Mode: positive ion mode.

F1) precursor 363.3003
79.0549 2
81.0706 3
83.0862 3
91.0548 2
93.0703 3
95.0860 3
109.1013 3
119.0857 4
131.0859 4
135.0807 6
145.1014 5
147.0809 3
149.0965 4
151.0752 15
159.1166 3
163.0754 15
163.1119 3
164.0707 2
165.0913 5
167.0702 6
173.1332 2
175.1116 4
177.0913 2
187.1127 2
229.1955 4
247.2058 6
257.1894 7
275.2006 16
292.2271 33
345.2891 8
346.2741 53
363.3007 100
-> The ion is C22H39N2O2+. RT = 283 s.
Peaks: 363.3007 C22H39N2O2+ precursor; 346.2741 C22H36NO2+ (loss of NH3); 292.2271 C18H30NO2+ (loss of C4H9N); 275.2006 C18H27O2+ (loss of C4H12N2); 247.2058 C17H27O+ (loss of C5H12N2O); 229.1955 C17H25+ (loss of C5H14N2O2); 187.1127 C13H15O+ (loss of C9H24N2O); 177.0913 C11H13O2+ (loss of C11H26N2); 175.1116 C12H15O+ (loss of C10H24N2O); 173.1332 C13H17+ (loss of C9H22N2O2); 165.0913 C10H13O2+ (loss of C12H26N2); 164.0707 C9H10NO2+ (loss of C13H29N); 163.1119 C11H15O+; 163.0754 C10H11O2+; 159.1166 C12H15+; 151.0752 C9H11O2+; 149.0965 C10H13O+; 147.0809 C10H11O+; 145.1014 C11H13+; 135.0807 C9H11O+; 131.0859 C10H11+; 119.0857 C9H11+; 109.1013 C8H13+; 95.0860 C7H11+; 93.0703 C7H9+; 91.0548 C7H7+; 83.0862 C6H11+; 81.0706 C6H9+; 79.0549 C6H7+

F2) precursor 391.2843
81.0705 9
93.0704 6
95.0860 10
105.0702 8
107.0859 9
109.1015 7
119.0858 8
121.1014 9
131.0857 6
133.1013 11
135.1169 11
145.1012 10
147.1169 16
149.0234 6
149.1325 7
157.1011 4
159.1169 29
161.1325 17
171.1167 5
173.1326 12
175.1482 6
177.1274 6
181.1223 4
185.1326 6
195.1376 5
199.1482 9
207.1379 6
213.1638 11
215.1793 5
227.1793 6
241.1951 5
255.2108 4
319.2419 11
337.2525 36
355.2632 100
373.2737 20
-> Likely formula C24H38O4 ([M+H]+, ion C24H39O4+). RT = 286 s.
Peaks: 373.2737 C24H37O3+ (loss of H2O); 355.2632 C24H35O2+ (loss of 2 H2O); 337.2525 C24H33O+ (loss of 3 H2O); 319.2419 C24H31+ (loss of H8O4); 255.2108 C19H27+ (loss of C5H12O4); 241.1951 C18H25+ (loss of C6H14O4); 227.1793 C17H23+ (loss of C7H16O4); 215.1793 C16H23+ (loss of C8H16O4); 213.1638 C16H21+ (loss of C8H18O4); 207.1379 C13H19O2+ (loss of C11H20O2); 199.1482 C15H19+ (loss of C9H20O4); 195.1376 C12H19O2+ (loss of C12H20O2); 185.1326 C14H17+; 181.1223 C11H17O2+; 177.1274 C12H17O+; 175.1482 C13H19+; 173.1326 C13H17+; 171.1167 C13H15+; 161.1325 C12H17+; 159.1169 C12H15+; 157.1011 C12H13+; 149.1325 C11H17+; 149.0234 C8H5O3+; 147.1169 C11H15+; 145.1012 C11H13+; 133.1013 C10H13+; 131.0857 C10H11+; 119.0858 C9H11+; 109.1015 C8H13+; 107.0859 C8H11+; 105.0702 C8H9+; 95.0860 C7H11+; 93.0704 C7H9+; 81.0705 C6H9+
Possible structures for C24H38O4 [M+H]+ (probability): CC(CCC(=O)O)C1CCC2C3CC(=O)C4CC(O)CCC4(C)C3CCC12C: 9%; 3beta,7beta-Dihydroxychol-5-en-24-oic Acid, CC(CCC(=O)O)C1CCC2C3C(O)C=C4CC(O)CCC4(C)C3CCC12C: 5%; other: 86%

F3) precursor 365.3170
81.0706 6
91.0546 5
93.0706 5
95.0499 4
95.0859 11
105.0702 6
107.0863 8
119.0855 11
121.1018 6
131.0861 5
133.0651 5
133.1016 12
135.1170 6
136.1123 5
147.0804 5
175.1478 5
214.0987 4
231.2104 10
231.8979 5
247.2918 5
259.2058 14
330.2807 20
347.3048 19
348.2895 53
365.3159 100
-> The ion is C22H41N2O2+. RT = 290 s.
Peaks: 365.3159 C22H41N2O2+ precursor; 348.2895 C22H38NO2+ (loss of NH3); 330.2807 C22H36NO+ (loss of H2O + NH3); 231.2104 C17H27+ (loss of C5H14N2O2); 175.1478 C13H19+ (loss of C9H22N2O2); 147.0804 C10H11O+; 136.1123 C9H14N+; 133.1016 C10H13+; 133.0651 C9H9O+; 131.0861 C10H11+; 119.0855 C9H11+; 107.0863 C8H11+; 105.0702 C8H9+; 95.0859 C7H11+; 95.0499 C6H7O+; 93.0706 C7H9+; 91.0546 C7H7+; 81.0706 C6H9+

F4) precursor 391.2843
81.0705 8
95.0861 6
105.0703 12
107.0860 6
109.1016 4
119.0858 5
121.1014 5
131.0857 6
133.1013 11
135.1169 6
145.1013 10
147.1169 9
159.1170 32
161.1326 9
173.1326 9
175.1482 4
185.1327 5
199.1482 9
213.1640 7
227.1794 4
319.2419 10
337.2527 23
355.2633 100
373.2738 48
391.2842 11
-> Likely formula C24H38O4 ([M+H]+, ion C24H39O4+). RT = 299 s.
Peaks: 391.2842 C24H39O4+ precursor; 373.2738 C24H37O3+ (loss of H2O); 355.2633 C24H35O2+ (loss of 2 H2O); 337.2527 C24H33O+ (loss of 3 H2O); 319.2419 C24H31+ (loss of H8O4); 227.1794 C17H23+ (loss of C7H16O4); 213.1640 C16H21+ (loss of C8H18O4); 199.1482 C15H19+ (loss of C9H20O4); 185.1327 C14H17+; 175.1482 C13H19+; 173.1326 C13H17+; 161.1326 C12H17+; 159.1170 C12H15+; 147.1169 C11H15+; 145.1013 C11H13+; 133.1013 C10H13+; 131.0857 C10H11+; 119.0858 C9H11+; 109.1016 C8H13+; 107.0860 C8H11+; 105.0703 C8H9+; 95.0861 C7H11+; 81.0705 C6H9+
Possible structures for C24H38O4 [M+H]+ (probability): CC(CCC(=O)O)C1CCC2C3CC(=O)C4CC(O)CCC4(C)C3CCC12C: 9%; 3beta,7beta-Dihydroxychol-5-en-24-oic Acid, CC(CCC(=O)O)C1CCC2C3C(O)C=C4CC(O)CCC4(C)C3CCC12C: 5%; other: 86%

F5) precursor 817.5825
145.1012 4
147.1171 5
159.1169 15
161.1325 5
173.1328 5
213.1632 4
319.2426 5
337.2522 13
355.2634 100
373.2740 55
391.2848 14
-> The ion is C48H81O10+. RT = 299 s.
Peaks: 391.2848 C24H39O4+; 373.2740 C24H37O3+; 355.2634 C24H35O2+; 319.2426 C24H31+; 173.1328 C13H17+; 161.1325 C12H17+; 159.1169 C12H15+; 147.1171 C11H15+; 145.1012 C11H13+
Possible structures for C24H40O5 [2M+H]+ (probability): Muricholic acid, CC(CCC(=O)O)C1CCC2C3C(O)C(O)C4CC(O)CCC4(C)C3CCC12C: 30%; 3a,4b,7a-trihydroxy-5b-cholanoic acid, CC(CCC(=O)O)C1CCC2C3C(O)CC4C(O)C(O)CCC4(C)C3CCC12C: 3%; other: 67%

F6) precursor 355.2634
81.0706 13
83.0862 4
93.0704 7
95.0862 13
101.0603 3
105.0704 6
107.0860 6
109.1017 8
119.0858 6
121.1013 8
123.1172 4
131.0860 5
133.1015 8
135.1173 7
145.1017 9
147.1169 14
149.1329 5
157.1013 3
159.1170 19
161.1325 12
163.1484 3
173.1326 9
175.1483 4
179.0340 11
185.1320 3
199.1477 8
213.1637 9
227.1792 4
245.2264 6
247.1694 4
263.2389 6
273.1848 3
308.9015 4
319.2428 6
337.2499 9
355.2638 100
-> The ion is C24H35O2+. Possibly formed in the source. RT = 304 s.
Peaks: 355.2638 C24H35O2+ precursor; 319.2428 C24H31+ (loss of 2 H2O); 273.1848 C18H25O2+ (loss of C6H10); 247.1694 C16H23O2+ (loss of C8H12); 245.2264 C18H29+ (loss of C6H6O2); 227.1792 C17H23+ (loss of C7H12O2); 213.1637 C16H21+ (loss of C8H14O2); 199.1477 C15H19+ (loss of C9H16O2); 185.1320 C14H17+ (loss of C10H18O2); 175.1483 C13H19+ (loss of C11H16O2); 173.1326 C13H17+ (loss of C11H18O2); 163.1484 C12H19+ (loss of C12H16O2); 161.1325 C12H17+ (loss of C12H18O2); 159.1170 C12H15+ (loss of C12H20O2); 157.1013 C12H13+ (loss of C12H22O2); 149.1329 C11H17+; 147.1169 C11H15+; 145.1017 C11H13+; 133.1015 C10H13+; 131.0860 C10H11+; 123.1172 C9H15+; 119.0858 C9H11+; 109.1017 C8H13+; 107.0860 C8H11+; 105.0704 C8H9+; 101.0603 C5H9O2+; 95.0862 C7H11+; 93.0704 C7H9+; 83.0862 C6H11+; 81.0706 C6H9+

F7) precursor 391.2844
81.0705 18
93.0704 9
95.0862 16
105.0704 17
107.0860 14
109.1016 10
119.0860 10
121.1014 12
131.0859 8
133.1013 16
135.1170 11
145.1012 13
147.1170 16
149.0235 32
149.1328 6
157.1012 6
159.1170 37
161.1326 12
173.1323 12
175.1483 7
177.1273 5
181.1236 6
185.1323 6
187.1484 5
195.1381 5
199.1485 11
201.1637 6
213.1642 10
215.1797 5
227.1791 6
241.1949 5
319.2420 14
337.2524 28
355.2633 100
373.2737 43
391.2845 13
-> Likely formula C24H38O4 ([M+H]+, ion C24H39O4+). RT = 304 s.
Peaks: 391.2845 C24H39O4+ precursor; 373.2737 C24H37O3+ (loss of H2O); 355.2633 C24H35O2+ (loss of 2 H2O); 337.2524 C24H33O+ (loss of 3 H2O); 319.2420 C24H31+ (loss of H8O4); 241.1949 C18H25+ (loss of C6H14O4); 227.1791 C17H23+ (loss of C7H16O4); 215.1797 C16H23+ (loss of C8H16O4); 213.1642 C16H21+ (loss of C8H18O4); 201.1637 C15H21+ (loss of C9H18O4); 199.1485 C15H19+ (loss of C9H20O4); 195.1381 C12H19O2+ (loss of C12H20O2); 187.1484 C14H19+; 185.1323 C14H17+; 181.1236 C11H17O2+; 177.1273 C12H17O+; 175.1483 C13H19+; 173.1323 C13H17+; 161.1326 C12H17+; 159.1170 C12H15+; 157.1012 C12H13+; 149.1328 C11H17+; 149.0235 C8H5O3+; 147.1170 C11H15+; 145.1012 C11H13+; 133.1013 C10H13+; 131.0859 C10H11+; 119.0860 C9H11+; 109.1016 C8H13+; 107.0860 C8H11+; 105.0704 C8H9+; 95.0862 C7H11+; 93.0704 C7H9+; 81.0705 C6H9+
Possible structures for C24H38O4 [M+H]+ (probability): CC(CCC(=O)O)C1CCC2C3CC(=O)C4CC(O)CCC4(C)C3CCC12C: 9%; 3beta,7beta-Dihydroxychol-5-en-24-oic Acid, CC(CCC(=O)O)C1CCC2C3C(O)C=C4CC(O)CCC4(C)C3CCC12C: 5%; other: 86%

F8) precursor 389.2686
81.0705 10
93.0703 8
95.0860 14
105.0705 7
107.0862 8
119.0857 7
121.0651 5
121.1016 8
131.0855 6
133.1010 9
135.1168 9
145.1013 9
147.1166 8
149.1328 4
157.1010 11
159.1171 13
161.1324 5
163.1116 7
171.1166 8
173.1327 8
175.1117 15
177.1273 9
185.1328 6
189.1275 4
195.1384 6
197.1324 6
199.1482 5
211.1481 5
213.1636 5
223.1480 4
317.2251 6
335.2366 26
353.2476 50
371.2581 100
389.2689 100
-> The ion is C24H37O4+. RT = 306 s.
Peaks: 389.2689 C24H37O4+ precursor; 371.2581 C24H35O3+ (loss of H2O); 353.2476 C24H33O2+ (loss of 2 H2O); 213.1636 C16H21+ (loss of C8H16O4); 211.1481 C16H19+ (loss of C8H18O4); 199.1482 C15H19+ (loss of C9H18O4); 197.1324 C15H17+ (loss of C9H20O4); 195.1384 C12H19O2+ (loss of C12H18O2); 189.1275 C13H17O+; 185.1328 C14H17+; 177.1273 C12H17O+; 175.1117 C12H15O+; 173.1327 C13H17+; 171.1166 C13H15+; 163.1116 C11H15O+; 161.1324 C12H17+; 159.1171 C12H15+; 157.1010 C12H13+; 149.1328 C11H17+; 147.1166 C11H15+; 145.1013 C11H13+; 133.1010 C10H13+; 131.0855 C10H11+; 121.0651 C8H9O+; 119.0857 C9H11+; 107.0862 C8H11+; 105.0705 C8H9+; 95.0860 C7H11+; 93.0703 C7H9+; 81.0705 C6H9+

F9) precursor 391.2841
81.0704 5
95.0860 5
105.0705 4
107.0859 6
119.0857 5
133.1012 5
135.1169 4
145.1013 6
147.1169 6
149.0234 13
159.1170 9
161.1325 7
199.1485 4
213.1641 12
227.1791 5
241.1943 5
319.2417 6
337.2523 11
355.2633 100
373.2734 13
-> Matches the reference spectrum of cholic acid. Formula C24H40O5, ion [M+H-H2O]+, structure CC(CCC(=O)O)C1CCC2C3C(O)CC4CC(O)CCC4(C)C3CC(O)C12C. RT = 311 s.
Peaks: 355.2633 C24H35O2+ (loss of 2 H2O); 227.1791 C17H23+ (loss of C7H16O4); 213.1641 C16H21+ (loss of C8H18O4); 199.1485 C15H19+ (loss of C9H20O4); 161.1325 C12H17+; 159.1170 C12H15+; 149.0234 C8H5O3+; 147.1169 C11H15+; 145.1013 C11H13+; 133.1012 C10H13+; 119.0857 C9H11+; 107.0859 C8H11+; 105.0705 C8H9+; 95.0860 C7H11+; 81.0704 C6H9+

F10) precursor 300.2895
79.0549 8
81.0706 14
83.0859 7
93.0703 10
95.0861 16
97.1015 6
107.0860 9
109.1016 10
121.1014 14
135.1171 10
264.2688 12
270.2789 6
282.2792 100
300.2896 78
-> The ion is C18H38NO2+. RT = 312 s.
Peaks: 300.2896 C18H38NO2+ precursor; 282.2792 C18H36NO+ (loss of H2O); 270.2789 C17H36NO+ (loss of CH2O); 264.2688 C18H34N+ (loss of 2 H2O); 109.1016 C8H13+ (loss of C10H25NO2); 107.0860 C8H11+ (loss of C10H27NO2); 97.1015 C7H13+; 95.0861 C7H11+; 93.0703 C7H9+; 83.0859 C6H11+; 81.0706 C6H9+; 79.0549 C6H7+

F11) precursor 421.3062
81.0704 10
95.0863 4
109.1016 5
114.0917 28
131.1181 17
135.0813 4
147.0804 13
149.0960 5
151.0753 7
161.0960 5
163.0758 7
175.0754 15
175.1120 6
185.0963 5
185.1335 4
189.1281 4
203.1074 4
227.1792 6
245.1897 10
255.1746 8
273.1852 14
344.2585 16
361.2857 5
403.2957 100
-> Likely formula C24H40N2O4 ([M+H]+, ion C24H41N2O4+). RT = 320 s.
Peaks: 403.2957 C24H39N2O3+ (loss of H2O); 361.2857 C22H37N2O2+ (loss of C2H4O2); 344.2585 C22H34NO2+ (loss of C2H7NO2); 273.1852 C18H25O2+ (loss of C6H16N2O2); 245.1897 C17H25O+ (loss of C7H16N2O3); 227.1792 C17H23+ (loss of C7H18N2O4); 203.1074 C13H15O2+; 189.1281 C13H17O+; 185.1335 C14H17+; 185.0963 C13H13O+; 175.1120 C12H15O+; 175.0754 C11H11O2+; 163.0758 C10H11O2+; 161.0960 C11H13O+; 151.0753 C9H11O2+; 149.0960 C10H13O+; 147.0804 C10H11O+; 135.0813 C9H11O+; 131.1181 C6H15N2O+; 114.0917 C6H12NO+; 109.1016 C8H13+; 95.0863 C7H11+; 81.0704 C6H9+

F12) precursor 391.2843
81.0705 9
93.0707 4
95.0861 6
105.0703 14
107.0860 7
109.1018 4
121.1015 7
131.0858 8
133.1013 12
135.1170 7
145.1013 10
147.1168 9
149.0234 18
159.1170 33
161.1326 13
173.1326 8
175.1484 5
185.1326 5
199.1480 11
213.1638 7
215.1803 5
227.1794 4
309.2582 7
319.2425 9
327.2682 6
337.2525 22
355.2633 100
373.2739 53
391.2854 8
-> Likely formula C24H38O4 ([M+H]+, ion C24H39O4+). Likely class: Steroids and steroid derivatives. RT = 323 s.
Peaks: 391.2854 C24H39O4+ precursor; 373.2739 C24H37O3+ (loss of H2O); 355.2633 C24H35O2+ (loss of 2 H2O); 337.2525 C24H33O+ (loss of 3 H2O); 327.2682 C23H35O+ (loss of CH2O2 + H2O); 319.2425 C24H31+ (loss of H8O4); 309.2582 C23H33+ (loss of CH6O4); 227.1794 C17H23+ (loss of C7H16O4); 215.1803 C16H23+ (loss of C8H16O4); 213.1638 C16H21+ (loss of C8H18O4); 199.1480 C15H19+ (loss of C9H20O4); 185.1326 C14H17+; 175.1484 C13H19+; 173.1326 C13H17+; 161.1326 C12H17+; 159.1170 C12H15+; 149.0234 C8H5O3+; 147.1168 C11H15+; 145.1013 C11H13+; 133.1013 C10H13+; 131.0858 C10H11+; 109.1018 C8H13+; 107.0860 C8H11+; 105.0703 C8H9+; 95.0861 C7H11+; 93.0707 C7H9+; 81.0705 C6H9+
Possible structures for C24H38O4 [M+H]+ (probability): CC(CCC(=O)O)C1CCC2C3CC(=O)C4CC(O)CCC4(C)C3CCC12C: 9%; 3beta,7beta-Dihydroxychol-5-en-24-oic Acid, CC(CCC(=O)O)C1CCC2C3C(O)C=C4CC(O)CCC4(C)C3CCC12C: 5%; other: 86%

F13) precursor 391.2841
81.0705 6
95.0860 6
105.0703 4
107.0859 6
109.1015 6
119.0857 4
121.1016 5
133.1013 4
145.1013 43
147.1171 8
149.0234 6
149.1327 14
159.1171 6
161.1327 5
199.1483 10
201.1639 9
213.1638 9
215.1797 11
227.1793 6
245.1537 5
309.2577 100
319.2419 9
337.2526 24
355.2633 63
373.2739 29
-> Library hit: 12-Ketolithocholic acid; C24H38O4; [M+H]+; CC(CCC(=O)O)C1CCC2C3CCC4CC(O)CCC4(C)C3CC(=O)C12C. RT = 329 s.
Peaks: 373.2739 C24H37O3+ (loss of H2O); 355.2633 C24H35O2+ (loss of 2 H2O); 337.2526 C24H33O+ (loss of 3 H2O); 319.2419 C24H31+ (loss of H8O4); 309.2577 C23H33+ (loss of CH6O4); 245.1537 C16H21O2+ (loss of C8H18O2); 227.1793 C17H23+ (loss of C7H16O4); 215.1797 C16H23+ (loss of C8H16O4); 213.1638 C16H21+ (loss of C8H18O4); 201.1639 C15H21+ (loss of C9H18O4); 199.1483 C15H19+ (loss of C9H20O4); 161.1327 C12H17+; 159.1171 C12H15+; 149.1327 C11H17+; 147.1171 C11H15+; 145.1013 C11H13+; 133.1013 C10H13+; 119.0857 C9H11+; 109.1015 C8H13+; 107.0859 C8H11+; 105.0703 C8H9+; 95.0860 C7H11+; 81.0705 C6H9+

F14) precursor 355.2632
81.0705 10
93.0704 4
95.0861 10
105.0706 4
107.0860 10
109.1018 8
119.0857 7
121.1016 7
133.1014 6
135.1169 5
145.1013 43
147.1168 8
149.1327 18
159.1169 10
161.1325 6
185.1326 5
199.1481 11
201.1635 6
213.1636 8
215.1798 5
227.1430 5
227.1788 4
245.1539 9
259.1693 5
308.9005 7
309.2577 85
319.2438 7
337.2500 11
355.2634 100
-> The ion is C24H35O2+. Possibly formed in the source. RT = 331 s.
Peaks: 355.2634 C24H35O2+ precursor; 319.2438 C24H31+ (loss of 2 H2O); 309.2577 C23H33+ (loss of CH2O2); 259.1693 C17H23O2+ (loss of C7H12); 245.1539 C16H21O2+ (loss of C8H14); 227.1430 C16H19O+ (loss of C8H16O); 215.1798 C16H23+ (loss of C8H12O2); 213.1636 C16H21+ (loss of C8H14O2); 201.1635 C15H21+ (loss of C9H14O2); 199.1481 C15H19+ (loss of C9H16O2); 185.1326 C14H17+ (loss of C10H18O2); 161.1325 C12H17+ (loss of C12H18O2); 159.1169 C12H15+ (loss of C12H20O2); 149.1327 C11H17+; 147.1168 C11H15+; 145.1013 C11H13+; 133.1014 C10H13+; 119.0857 C9H11+; 109.1018 C8H13+; 107.0860 C8H11+; 105.0706 C8H9+; 95.0861 C7H11+; 93.0704 C7H9+; 81.0705 C6H9+

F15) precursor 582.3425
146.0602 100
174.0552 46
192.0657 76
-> The ion is C34H48NO7+. Likely class: Steroids and steroid derivatives. RT = 333 s.
Peaks: 192.0657 C10H10NO3+; 174.0552 C10H8NO2+; 146.0602 C9H8NO+

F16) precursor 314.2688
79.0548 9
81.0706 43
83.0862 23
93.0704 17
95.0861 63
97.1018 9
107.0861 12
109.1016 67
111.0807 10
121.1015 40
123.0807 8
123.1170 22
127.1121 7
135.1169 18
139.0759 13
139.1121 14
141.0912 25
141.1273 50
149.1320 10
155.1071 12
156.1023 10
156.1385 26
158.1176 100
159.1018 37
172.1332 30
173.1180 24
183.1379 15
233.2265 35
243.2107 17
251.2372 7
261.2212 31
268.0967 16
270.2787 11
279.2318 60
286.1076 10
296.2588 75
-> The ion is C18H36NO3+. RT = 334 s.
Peaks: 296.2588 C18H34NO2+ (loss of H2O); 279.2318 C18H31O2+ (loss of H2O + NH3); 261.2212 C18H29O+ (loss of 2 H2O + NH3); 251.2372 C17H31O+ (loss of CH5NO2); 243.2107 C18H27+ (loss of H9NO3); 233.2265 C17H29+ (loss of CH7NO3); 183.1379 C11H19O2+ (loss of C7H17NO); 173.1180 C9H17O3+ (loss of C9H19N); 172.1332 C9H18NO2+ (loss of C9H18O); 159.1018 C8H15O3+ (loss of C10H21N); 158.1176 C8H16NO2+ (loss of C10H20O); 156.1385 C9H18NO+ (loss of C9H18O2); 156.1023 C8H14NO2+ (loss of C10H22O); 155.1071 C9H15O2+ (loss of C9H21NO); 149.1320 C11H17+ (loss of C7H19NO3); 141.1273 C9H17O+ (loss of C9H19NO2); 141.0912 C8H13O2+ (loss of C10H23NO); 139.1121 C9H15O+ (loss of C9H21NO2); 139.0759 C8H11O2+ (loss of C10H25NO); 127.1121 C8H15O+ (loss of C10H21NO2); 123.1170 C9H15+ (loss of C9H21NO3); 123.0807 C8H11O+ (loss of C10H25NO2); 111.0807 C7H11O+; 109.1016 C8H13+; 107.0861 C8H11+; 97.1018 C7H13+; 95.0861 C7H11+; 93.0704 C7H9+; 83.0862 C6H11+; 81.0706 C6H9+; 79.0548 C6H7+

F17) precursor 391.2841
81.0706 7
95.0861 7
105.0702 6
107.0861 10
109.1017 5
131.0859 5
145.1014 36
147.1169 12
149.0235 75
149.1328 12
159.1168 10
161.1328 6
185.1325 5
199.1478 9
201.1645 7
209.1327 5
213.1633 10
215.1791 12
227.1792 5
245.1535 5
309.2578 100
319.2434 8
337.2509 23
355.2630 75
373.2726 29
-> [M+H]+ of 12-Ketolithocholic acid (C24H38O4); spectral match. CC(CCC(=O)O)C1CCC2C3CCC4CC(O)CCC4(C)C3CC(=O)C12C. RT = 334 s.
Peaks: 355.2630 C24H35O2+ (loss of 2 H2O); 319.2434 C24H31+ (loss of H8O4); 309.2578 C23H33+ (loss of CH6O4); 245.1535 C16H21O2+ (loss of C8H18O2); 227.1792 C17H23+ (loss of C7H16O4); 215.1791 C16H23+ (loss of C8H16O4); 213.1633 C16H21+ (loss of C8H18O4); 209.1327 C16H17+ (loss of C8H22O4); 201.1645 C15H21+ (loss of C9H18O4); 199.1478 C15H19+ (loss of C9H20O4); 161.1328 C12H17+; 159.1168 C12H15+; 149.1328 C11H17+; 149.0235 C8H5O3+; 147.1169 C11H15+; 145.1014 C11H13+; 109.1017 C8H13+; 107.0861 C8H11+; 105.0702 C8H9+; 95.0861 C7H11+; 81.0706 C6H9+

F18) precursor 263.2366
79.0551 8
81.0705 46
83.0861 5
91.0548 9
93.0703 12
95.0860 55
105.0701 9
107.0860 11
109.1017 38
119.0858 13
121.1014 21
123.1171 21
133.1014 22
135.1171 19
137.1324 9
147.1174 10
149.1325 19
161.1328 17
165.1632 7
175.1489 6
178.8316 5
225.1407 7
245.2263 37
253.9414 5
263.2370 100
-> The ion is C18H31O+. Likely class: Fatty Acyls. RT = 358 s.
Peaks: 263.2370 C18H31O+ precursor; 245.2263 C18H29+ (loss of H2O); 175.1489 C13H19+ (loss of C5H12O); 165.1632 C12H21+ (loss of C6H10O); 161.1328 C12H17+ (loss of C6H14O); 149.1325 C11H17+ (loss of C7H14O); 147.1174 C11H15+ (loss of C7H16O); 137.1324 C10H17+ (loss of C8H14O); 133.1014 C10H13+ (loss of C8H18O); 123.1171 C9H15+ (loss of C9H16O); 119.0858 C9H11+ (loss of C9H20O); 109.1017 C8H13+ (loss of C10H18O); 107.0860 C8H11+ (loss of C10H20O); 105.0701 C8H9+ (loss of C10H22O); 95.0860 C7H11+ (loss of C11H20O); 93.0703 C7H9+ (loss of C11H22O); 91.0548 C7H7+ (loss of C11H24O); 83.0861 C6H11+ (loss of C12H20O); 81.0705 C6H9+ (loss of C12H22O); 79.0551 C6H7+ (loss of C12H24O)

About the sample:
Source: Mus musculus
Instrument: Q Exactive
Run details: treatment: iron-deficient diet; material: feces; health: healthy; method: C18 reverse phase, ESI positive, Q Exactive, microflow; extract: methanol-water (4:1); time: day 0
Title: 09182020 Mouse diet study microflow
